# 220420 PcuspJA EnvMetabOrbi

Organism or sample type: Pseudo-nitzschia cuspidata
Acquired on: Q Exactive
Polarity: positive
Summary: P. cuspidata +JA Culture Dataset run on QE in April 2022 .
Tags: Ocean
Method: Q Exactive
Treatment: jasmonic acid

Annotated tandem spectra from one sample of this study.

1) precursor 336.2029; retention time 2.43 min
strong (>30%): 319.1771 [C16H23N4O3+ (NH3 lost)] 336.2053 [precursor]
medium (5-30%): 112.0870 [C5H10N3+] 115.0756 [C6H11O2+] 120.0811 [C8H10N+] 140.0820 [C6H10N3O+] 157.1091 [C6H13N4O+] 180.1022 [C10H14NO2+] 276.1711 [C15H22N3O2+ (CH4N2O lost)] 277.1554 [C15H21N2O3+ (CH5N3 lost)] 302.1505
weak (<5%): 88.0761 [C4H10NO+] 115.0872 [C5H11N2O+] 260.1291
Likely formula C16H25N5O3 ([M+H]+, ion C16H26N5O3+). Confidence 0.93.

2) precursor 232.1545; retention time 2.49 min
strong (>30%): 133.1009 141.0547 179.1068 [C11H15O2+ (2 H2O + NH3 lost)] 197.1173 [C11H17O3+ (H2O + NH3 lost)] 215.1281 [C11H19O4+ (NH3 lost)]
medium (5-30%): 86.0966 95.0492 [C6H7O+] 95.0856 [C7H11+] 119.0856 [C9H11+] 132.1019 137.0963 139.0754 [C8H11O2+ (C3H11NO2 lost)]
weak (<5%): 99.0441 [C5H7O2+] 197.0812
Likely formula C11H18O4 ([M+NH4]+, ion C11H22NO4+). Confidence 0.98.

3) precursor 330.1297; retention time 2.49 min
strong (>30%): 166.0613 [C7H8N3O2+] 198.0875 [C8H12N3O3+]
medium (5-30%): 84.0558 [C3H6N3+] 86.0965 [C5H12N+] 115.0390 [C5H7O3+] 116.0708 [C5H10NO2+] 138.0663 [C6H8N3O+] 187.1443 229.1545
weak (<5%): 128.0457 183.1495 231.1338 [C10H19N2O4+ (C3HNO3 lost)] 294.1094 330.1305 [precursor]
Likely formula C13H19N3O7 ([M+H]+, ion C13H20N3O7+). Class: Pyrimidine nucleosides. Confidence 0.97.
Structure candidates for C13H19N3O7 [M+H]+, most likely first: COC(=O)CCC(=O)c1ncn(C2OC(CO)C(O)C2O)c1N (in silico), p=0.12; other, p=0.88

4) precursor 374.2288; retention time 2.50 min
strong (>30%): 172.0969 [C8H14NO3+] 374.2290 [precursor]
medium (5-30%): 115.0391 [C5H7O3+] 140.0707 [C7H10NO2+] 154.0863 [C8H12NO2+] 186.1126 [C9H16NO3+] 342.2026 [C16H28N3O5+ (CH4O lost)]
weak (<5%): 112.0394 243.1706 324.1922 357.2023
Likely formula C17H31N3O6 ([M+H]+, ion C17H32N3O6+). Class: Carboxylic acids and derivatives. Confidence 1.00.
Structure candidates for C17H31N3O6 [M+H]+, most likely first: COC(=O)CCC(=O)NCCCCNCCCNC(=O)CCC(=O)OC (in silico), p=0.21; other, p=0.79

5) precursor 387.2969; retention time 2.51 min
strong (>30%): 84.0810 [C5H10N+] 86.0966 [C5H12N+] 144.1021 [C7H14NO2+] 161.1287 [C7H17N2O2+] 199.1805 [C11H23N2O+] 274.1874 387.2962 [precursor]
medium (5-30%): 89.0711 129.1023 [C6H13N2O+] 146.1179 175.1191 239.1506 274.2136 [C13H28N3O3+] 328.2231
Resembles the [M+H]+ spectrum of isoleucylisoleucyllysine (CCC(C)C(N)C(=O)NC(C(=O)NC(CCCCN)C(=O)O)C(C)CC, m/z 373.2809); the precursor differs by +CH2. 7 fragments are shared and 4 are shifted. Formula C19H38N4O4, [M+H]+. The formula is firmer than the structure.

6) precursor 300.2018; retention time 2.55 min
strong (>30%): 89.0599 [C4H9O2+ (*CCOCCO)] 133.0861 283.1755 [C12H27O7+ (NH3 lost)]
medium (5-30%): 177.1124 187.1080
weak (<5%): 86.0966 87.0443 116.0707 141.1024 157.1339 169.0974 195.1230 [C8H19O5+ (*OCCOCCOCCOCCO)] 229.1548 239.1492
Best structure, with high confidence: Hexaethylene glycol, OCCOCCOCCOCCOCCOCCO (C12H26O7, [M+NH4]+). Confidence 0.94.
Structure candidates for C12H26O7 [M+NH4]+, most likely first: Hexaethylene glycol, OCCOCCOCCOCCOCCOCCO, p=0.94; other, p=0.06

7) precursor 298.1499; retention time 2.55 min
strong (>30%): 111.0442 [C6H7O2+] 143.0705 [C7H11O3+] 173.0447 189.0759 [C8H13O5+] 203.0915 [C9H15O5+ (C2H9NO3 lost)]
medium (5-30%): 83.0494 [C5H7O+] 85.0286 [C4H5O2+] 89.0598 [C4H9O2+] 127.0391 [C6H7O3+] 129.0547 [C6H9O3+] 161.0811 [C7H13O4+] 171.0654 [C8H11O4+] 217.0710 [C9H13O6+ (C2H11NO2 lost)] 231.0865 [C10H15O6+ (CH9NO2 lost)]
Likely formula C11H20O8 ([M+NH4]+, ion C11H24NO8+). Confidence 0.95.

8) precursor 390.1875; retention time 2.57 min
strong (>30%): 84.0446 [C4H6NO+] 86.0966 [C5H12N+] 102.0551 [C4H8NO2+] 132.1021 [C6H14NO2+] 197.1286 [C10H17N2O2+] 243.1342 [C11H19N2O4+]
medium (5-30%): 116.0708 [C5H10NO2+] 130.0501 [C5H8NO3+] 183.1131 [C9H15N2O2+] 187.1438 [C9H19N2O2+] 229.1187 [C10H17N2O4+] 241.0823 [C10H13N2O5+] 259.0932 [C10H15N2O6+] 273.1091 [C11H17N2O6+]
Likely formula C16H27N3O8 ([M+H]+, ion C16H28N3O8+). Confidence 0.98.

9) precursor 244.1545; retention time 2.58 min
strong (>30%): 85.0286 [C4H5O2+] 116.0707 [C5H10NO2+] 130.0500 [C5H8NO3+] 244.1553 [precursor]
medium (5-30%): 83.0494 [C5H7O+] 83.0858 [C6H11+] 84.0446 [C4H6NO+] 145.0500 [C6H9O4+ (C6H13N lost)] 162.0763 [C6H12NO4+ (C6H10 lost)] 163.0753 [C10H11O2+ (C2H11NO2 lost)] 185.0810 [C9H13O4+ (C3H9N lost)] 198.1490 [C11H20NO2+ (CH2O2 lost)]
weak (<5%): 101.0598 [C5H9O2+] 198.1122 [C10H16NO3+ (C2H6O lost)]
[M+H]+ of CAR 5:1, C12H21NO4 (rule-based lipid annotation).

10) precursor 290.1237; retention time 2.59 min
strong (>30%): 138.0551 [C7H8NO2+]
medium (5-30%): 96.0445 [C5H6NO+] 98.0601 [C5H8NO+] 126.0551 [C6H8NO2+] 144.0657 [C6H10NO3+] 168.0657 [C8H10NO3+] 186.0763 [C8H12NO4+]
weak (<5%): 84.0446 [C4H6NO+] 99.0442 [C5H7O2+] 109.0286 117.0549
Composition C12H20NO7+; not identified further. Class: Organooxygen compounds. Confidence 1.00.

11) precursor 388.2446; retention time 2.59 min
strong (>30%): 388.2450 [precursor]
medium (5-30%): 115.0391 [C5H7O3+] 126.1279 [C8H16N+] 154.0864 [C8H12NO2+] 186.1126 [C9H16NO3+] 257.1861 [C13H25N2O3+]
weak (<5%): 84.0809 [C5H10N+] 86.0966 [C5H12N+] 100.0393 [C4H6NO2+] 129.1025 [C6H13N2O+] 203.1392 [C9H19N2O3+] 225.1607 [C12H21N2O2+] 243.1706 [C12H23N2O3+] 356.2190 [C17H30N3O5+ (CH4O lost)]
Composition C18H34N3O6+; not identified further. Class: Carboxylic acids and derivatives. Confidence 0.99.

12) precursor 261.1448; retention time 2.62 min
strong (>30%): 84.0446 [C4H6NO+] 86.0966 [C5H12N+] 132.1020 [C6H14NO2+]
medium (5-30%): 130.0500 [C5H8NO3+] 184.0970 198.1127 [C10H16NO3+ (CH5NO2 lost)] 244.1183 [C11H18NO5+ (NH3 lost)] 261.1450 [precursor]
weak (<5%): 86.0602 [C4H8NO+] 142.0497 [C6H8NO3+] 170.1179 [C9H16NO2+ (C2H5NO3 lost)] 233.0929
Putatively gamma-Glutamylleucine (C11H20N2O5, [M+H]+): CC(C)CC(NC(=O)CCC(N)C(=O)O)C(=O)O Stereochemistry is not determined. (Carboxylic acids and derivatives)

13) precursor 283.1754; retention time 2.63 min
strong (>30%): 89.0599 [C4H9O2+ (*CCOCCO)] 133.0861
medium (5-30%): 177.1124 [C8H17O4+ (*CCOCCOCCOCCO)] 283.1725 [precursor]
weak (<5%): 87.0443 [C4H7O2+] 195.1231 [C8H19O5+ (*OCCOCCOCCOCCO)] 239.1495 [C10H23O6+ (C2H4O lost)] 265.1187
[M+H]+, C12H26O7, OCCOCCOCCOCCOCCOCCO, Hexaethylene glycol [level 2] Stereochemistry is not determined.

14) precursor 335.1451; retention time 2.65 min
strong (>30%): 102.0551 [C4H8NO2+] 128.0707 [C6H10NO2+] 146.0814 [C6H12NO3+] 174.0764 [C7H12NO4+] 188.0919 [C8H14NO4+]
medium (5-30%): 86.0602 [C4H8NO+] 88.0394 [C3H6NO2+] 100.0759 [C5H10NO+] 114.0553 [C5H8NO2+]
weak (<5%): 86.0965 116.0706 138.0552 303.1342
Likely formula C13H22N2O8 ([M+H]+, ion C13H23N2O8+). Class: Carboxylic acids and derivatives. Confidence 0.99.
Structure candidates for C13H22N2O8 [M+H]+, most likely first: COC(=O)CN(CCN(CC(=O)OC)CC(=O)OC)CC(=O)O, p=0.31; other, p=0.69

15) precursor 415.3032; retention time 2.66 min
strong (>30%): 86.0966 [C5H12N+] 281.1069 415.3030 [precursor]
medium (5-30%): 110.0714 [C5H8N3+] 122.0715 [C6H8N3+] 123.0793 124.0872 [C6H10N3+] 130.0864 [C6H12NO2+] 156.1134 [C7H14N3O+] 172.1081 [C7H14N3O2+] 199.1806 [C11H23N2O+] 253.1118 285.1930 [C13H25N4O3+] 314.0864
Likely formula C19H38N6O4 ([M+H]+, ion C19H39N6O4+). Class: Polypeptides. Confidence 0.99.

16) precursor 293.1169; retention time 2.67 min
strong (>30%): 104.0530 [C4H10NS+] 147.0476 [C6H11O2S+] 164.0742 [C6H14NO2S+]
medium (5-30%): 84.0446 [C4H6NO+] 116.0708 [C5H10NO2+] 130.0500 [C5H8NO3+] 130.0865 136.0758 [C8H10NO+] 182.0811 [C9H12NO3+] 230.0849 [C10H16NO3S+ (CH5NO2 lost)] 261.1363 275.1393 276.0905 [C11H18NO5S+ (NH3 lost)] 293.1152 [precursor]
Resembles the [M+H]+ spectrum of gamma-Glutamylmethionine (CSCCC(NC(=O)CCC(N)C(=O)O)C(=O)O, m/z 279.1009); the precursor differs by +CH2. (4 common, 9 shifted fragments) Ion C11H21N2O5S+, neutral C11H20N2O5S. Likely change: one more CH2 (methylated form or homolog). Treat the relationship as a lead only.

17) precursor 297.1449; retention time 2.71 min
strong (>30%): 136.0759 [C8H10NO+] 179.0705 [C10H11O3+] 196.0970 [C10H14NO3+]
medium (5-30%): 84.0446 [C4H6NO+] 103.0391 [C4H7O3+] 119.0493 [C8H7O+] 137.0599 [C8H9O2+] 237.1238 [C12H17N2O3+ (C2H4O2 lost)] 279.1345 [C14H19N2O4+ (H2O lost)] 297.1450 [precursor]
weak (<5%): 89.0599 [C4H9O2+] 101.0709 [C4H9N2O+] 147.0439 [C9H7O2+] 265.1179
Likely formula C14H20N2O5 ([M+H]+, ion C14H21N2O5+). Confidence 0.96.
Structure candidates for C14H20N2O5 [M+H]+, most likely first: COC(=O)C(Cc1ccc(O)cc1)NC(=O)C(N)C(C)O (in silico), p=0.22; other, p=0.78

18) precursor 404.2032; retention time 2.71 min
strong (>30%): 84.0446 [C4H6NO+] 116.0708 [C5H10NO2+] 183.1131 [C9H15N2O2+] 197.1288 [C10H17N2O2+] 229.1187 [C10H17N2O4+] 243.1342 [C11H19N2O4+]
medium (5-30%): 86.0966 [C5H12N+] 98.0602 [C5H8NO+] 102.0552 [C4H8NO2+] 118.0863 [C5H12NO2+] 144.0660 [C6H10NO3+] 218.1131 [C8H16N3O4+] 261.1444 [C11H21N2O5+] 287.1237 [C12H19N2O6+]
Likely formula C17H29N3O8 ([M+H]+, ion C17H30N3O8+). Confidence 1.00.

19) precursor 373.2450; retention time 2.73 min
strong (>30%): 84.0810 [C5H10N+] 86.0966 [C5H12N+] 129.1024 [C6H13N2O+] 144.0657 [C6H10NO3+] 161.0923 [C6H13N2O3+]
medium (5-30%): 84.0445 [C4H6NO+] 110.0714 [C5H8N3+] 122.0714 [C6H8N3+] 123.0791 143.1181 [C7H15N2O+] 147.0765 [C5H11N2O3+] 185.1652 [C10H21N2O+] 203.1394 [C9H19N2O3+] 214.1009
Likely formula C17H32N4O5 ([M+H]+, ion C17H33N4O5+). Confidence 0.95.

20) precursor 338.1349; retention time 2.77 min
strong (>30%): 234.1241 [C12H16N3O2+] 338.1343 [precursor]
medium (5-30%): 97.0763 [C5H9N2+] 120.0809 [C8H10N+] 150.0552 [C8H8NO2+] 176.0706 [C10H10NO2+] 176.1071 [C11H14NO+] 216.1136 [C12H14N3O+] 278.1144 [C13H16N3O4+ (C2H4O2 lost)] 320.1247 [C15H18N3O5+ (H2O lost)]
weak (<5%): 139.0503 [C6H7N2O2+] 145.0975 [C6H13N2O2+] 173.0925 [C7H13N2O3+] 221.1296 [C12H17N2O2+]
Likely formula C15H19N3O6 ([M+H]+, ion C15H20N3O6+). Confidence 0.86.

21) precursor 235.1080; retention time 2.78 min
strong (>30%): 158.0602 [C10H8NO+ (C2H7NO2 lost)] 175.0868 [C10H11N2O+ (C2H4O2 lost)] 235.1087 [precursor]
medium (5-30%): 130.0652 [C9H8N+] 132.0445 [C8H6NO+] 157.0761 [C10H9N2+ (C2H6O3 lost)] 217.0980 [C12H13N2O2+ (H2O lost)] 218.0816 [C12H12NO3+ (NH3 lost)]
weak (<5%): 186.0549 217.1335
Likely formula C12H14N2O3 ([M+H]+, ion C12H15N2O3+). Confidence 0.93.
Structure candidates for C12H14N2O3 [M+H]+, most likely first: COC(=O)C(N)CC1C(=O)Nc2ccccc21 (in silico), p=0.15; COC(=O)CC1c2ccccc2NC(=O)C1N, p=0.05; COC(=O)C1CC2c3ccccc3NOC2N1, p=0.05; COC(=O)C1CC2(O)c3ccccc3NC2N1, p=0.05; other, p=0.70

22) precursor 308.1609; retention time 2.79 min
strong (>30%): 120.0809 [C8H10N+] 144.0657 [C6H10NO3+] 161.0923 [C6H13N2O3+]
medium (5-30%): 84.0446 [C4H6NO+] 165.1024 [C9H13N2O+] 191.1182 [C11H15N2O+] 291.1343 [C15H19N2O4+ (NH3 lost)] 308.1585 [precursor]
weak (<5%): 115.0756 115.0868 [C5H11N2O+] 131.0492 [C9H7O+] 143.0814 166.0862 274.1081
Level 3: related to the [M+H]+ ion of Phe-Gln, NC(=O)CCC(NC(=O)C(N)Cc1ccccc1)C(=O)O, with +CH2 (+14.0157 Da). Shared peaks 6, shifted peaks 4. That gives C15H21N3O4 ([M+H]+). Most simply one more CH2 (methylated form or homolog), position undetermined. The formula is firmer than the structure.

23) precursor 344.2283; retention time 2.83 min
strong (>30%): 89.0599 [C4H9O2+ (*CCOCCO)] 133.0861 327.2017 [C14H31O8+ (NH3 lost)]
medium (5-30%): 122.0714 162.0141 177.1124 [C8H17O4+ (*CCOCCOCCOCCO)]
weak (<5%): 81.0450 86.0966 87.0443 185.0925 239.1493 283.0783 283.1753 301.0890
Best structure, with high confidence: heptaethylene glycol, OCCOCCOCCOCCOCCOCCOCCO (C14H30O8, [M+NH4]+). Class: Organooxygen compounds. Confidence 0.93.
Structure candidates for C14H30O8 [M+NH4]+, most likely first: heptaethylene glycol, OCCOCCOCCOCCOCCOCCOCCO, p=0.93; other, p=0.07

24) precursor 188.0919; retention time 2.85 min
strong (>30%): 114.0551 [C5H8NO2+ (C3H6O2 lost)] 128.0707 [C6H10NO2+ (C2H4O2 lost)] 146.0813 [C6H12NO3+ (C2H2O lost)] 156.0656 [C7H10NO3+ (CH4O lost)]
medium (5-30%): 86.0602 [C4H8NO+] 96.0445 [C5H6NO+ (C3H8O3 lost)] 171.0656 [C8H11O4+ (NH3 lost)] 188.0920 [precursor]
weak (<5%): 82.0289 [C4H4NO+] 86.0966 125.0598 [C7H9O2+ (CH5NO2 lost)] 129.0547 [C6H9O3+ (C2H5NO lost)] 142.0500 143.1181
Composition C8H14NO4+; not identified further. Confidence 1.00.

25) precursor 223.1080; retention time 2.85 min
strong (>30%): 94.0652 [C6H8N+] 113.0234 [C5H5O3+] 136.0759 [C8H10NO+ (C3H5NO2 lost)] 146.0602 [C9H8NO+ (C2H7NO2 lost)] 174.0552 [C10H8NO2+ (CH7NO lost)] 206.0814 [C11H12NO3+ (NH3 lost)]
medium (5-30%): 88.0395 [C3H6NO2+] 102.0551 [C4H8NO2+] 118.0652 [C8H8N+] 120.0445 [C7H6NO+] 149.0234 [C8H5O3+ (C3H10N2 lost)] 163.0869 [C9H11N2O+ (C2H4O2 lost)] 164.0708 [C9H10NO2+ (C2H5NO lost)] 223.1087 [precursor]
Likely formula C11H14N2O3 ([M+H]+, ion C11H15N2O3+). Confidence 0.97.
Structure candidates for C11H14N2O3 [M+H]+, most likely first: methyl 2-amino-4-(2-aminophenyl)-4-oxobutanoate, COC(=O)C(N)CC(=O)c1ccccc1N (in silico), p=0.22; other, p=0.78

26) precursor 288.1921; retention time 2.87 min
strong (>30%): 86.0966 [C5H12N+] 157.1338 [C8H17N2O+]
medium (5-30%): 104.0708 [C4H10NO2+] 129.1023 [C6H13N2O+] 143.1180 [C7H15N2O+] 185.1287 [C9H17N2O2+]
weak (<5%): 99.0443 171.1130 175.0753 193.0855 217.1552 235.0973 253.1070 288.1930 [precursor]
Likely formula C13H25N3O4 ([M+H]+, ion C13H26N3O4+). Confidence 0.95.

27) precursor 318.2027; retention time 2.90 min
strong (>30%): 86.0966 [C5H12N+] 187.1443 [C9H19N2O2+]
medium (5-30%): 101.0710 [C4H9N2O+] 104.0707 [C4H10NO2+] 142.1228 [C8H16NO+] 152.1071 [C9H14NO+] 173.1287 [C8H17N2O2+] 205.1186 [C8H17N2O4+] 215.1393 [C10H19N2O3+] 318.2067
weak (<5%): 143.1181 169.1333 [C9H17N2O+] 187.1099 215.1031
Likely formula C14H27N3O5 ([M+H]+, ion C14H28N3O5+). Confidence 0.95.

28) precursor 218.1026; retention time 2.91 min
strong (>30%): 116.0707 [C5H10NO2+] 144.0657 [C6H10NO3+ (C3H6O2 lost)] 158.0814 [C7H12NO3+ (C2H4O2 lost)]
medium (5-30%): 84.0446 [C4H6NO+] 98.0602 [C5H8NO+] 115.0391 [C5H7O3+] 123.0806 126.0550 [C6H8NO2+ (C3H8O3 lost)] 141.0547 [C7H9O3+ (C2H7NO2 lost)] 154.0499 [C7H8NO3+ (C2H8O2 lost)] 165.0912 176.0948 183.1018 186.0763 [C8H12NO4+ (CH4O lost)]
Likely formula C9H15NO5 ([M+H]+, ion C9H16NO5+). Confidence 0.90.
Structure candidates for C9H15NO5 [M+H]+, most likely first: dimethyl (2S)-2-acetamidopentanedioate, COC(=O)CCC(NC(C)=O)C(=O)OC, p=0.17; 2-(propanoylamino)hexanedioic acid, CCC(=O)NC(CCCC(=O)O)C(=O)O (in silico), p=0.05; other, p=0.78

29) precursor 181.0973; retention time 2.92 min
strong (>30%): 122.0602 [C7H8NO+ (C2H5NO lost)] 136.0759 [C8H10NO+ (CH3NO lost)] 164.0707 [C9H10NO2+ (NH3 lost)] 181.0975 [precursor]
medium (5-30%): 94.0653 [C6H8N+ (C3H5NO2 lost)] 108.0808 [C7H10N+ (C2H3NO2 lost)] 123.0805 153.1023 [C8H13N2O+ (CO lost)]
weak (<5%): 93.0700 [C7H9+ (C2H4N2O2 lost)] 107.0493 121.0648 [C8H9O+ (CH4N2O lost)] 121.0841 138.0914 [C8H12NO+ (HNCO lost)] 154.0865
Composition C9H13N2O2+; not identified further. Confidence 0.99.

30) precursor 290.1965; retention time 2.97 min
strong (>30%): 99.0442 [C5H7O2+] 290.1984 [precursor]
medium (5-30%): 138.0551 [C7H8NO2+] 159.0656 [C7H11O4+] 231.1237 [C11H19O5+ (C3H9N lost)]
weak (<5%): 86.0966 [C5H12N+] 129.0550 144.0659 146.1175 181.0864 185.1292 199.0967 237.1127 255.1231
Composition C14H28NO5+; not identified further. Confidence 0.99.

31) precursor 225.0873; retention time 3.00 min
strong (>30%): 161.0712 [C9H9N2O+ (CH2O2 + H2O lost)] 207.0768 [C10H11N2O3+ (H2O lost)] 225.0880 [precursor]
medium (5-30%): 179.0820 [C9H11N2O2+ (CH2O2 lost)] 189.0663 [C10H9N2O2+ (2 H2O lost)]
weak (<5%): 85.0286 133.0761 [C8H9N2+ (C2H4O4 lost)] 133.1013 145.0762 147.1171 151.1120 165.0548 [C9H9O3+ (CH4N2O lost)] 180.0890
Likely formula C10H12N2O4 ([M+H]+, ion C10H13N2O4+). Confidence 0.91.
Structure candidates for C10H12N2O4 [M+H]+, most likely first: 3-[5-(2-carboxyethyl)pyrazin-2-yl]propanoic acid, O=C(O)CCc1cnc(CCC(=O)O)cn1, p=0.23; other, p=0.77

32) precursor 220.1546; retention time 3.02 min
strong (>30%): 121.1013 149.0963 [C10H13O+ (H9NO3 lost)] 167.1069 [C10H15O2+ (2 H2O + NH3 lost)]
medium (5-30%): 83.0857 [C6H11+] 107.0492 [C7H7O+] 107.0856 [C8H11+] 111.0806 [C7H11O+] 123.0805 125.0598 [C7H9O2+ (C3H13NO2 lost)] 129.0911 [C7H13O2+ (C3H9NO2 lost)] 135.0441 139.1119 [C9H15O+ (CH7NO3 lost)] 153.0548 185.1174 [C10H17O3+ (H2O + NH3 lost)]
Likely formula C10H18O4 ([M+NH4]+, ion C10H22NO4+). Confidence 0.95.

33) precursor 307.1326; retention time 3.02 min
strong (>30%): 84.0446 [C4H6NO+] 104.0530 [C4H10NS+] 147.0476 [C6H11O2S+] 164.0742 [C6H14NO2S+]
medium (5-30%): 116.0708 [C5H10NO2+] 144.0657 [C6H10NO3+] 176.0921 [C7H14NO4+] 230.0844 [C10H16NO3S+ (C2H7NO2 lost)] 290.1057 [C12H20NO5S+ (NH3 lost)] 307.1303 [precursor]
weak (<5%): 87.0265 [C4H7S+] 182.0811 [C9H12NO3+] 275.1025 289.1185
Likely formula C12H22N2O5S ([M+H]+, ion C12H23N2O5S+). Class: Carboxylic acids and derivatives. Confidence 0.98.
Structure candidates for C12H22N2O5S [M+H]+, most likely first: COC(=O)C(N)CCC(=O)NC(CCSC)C(=O)OC (in silico), p=0.21; other, p=0.79
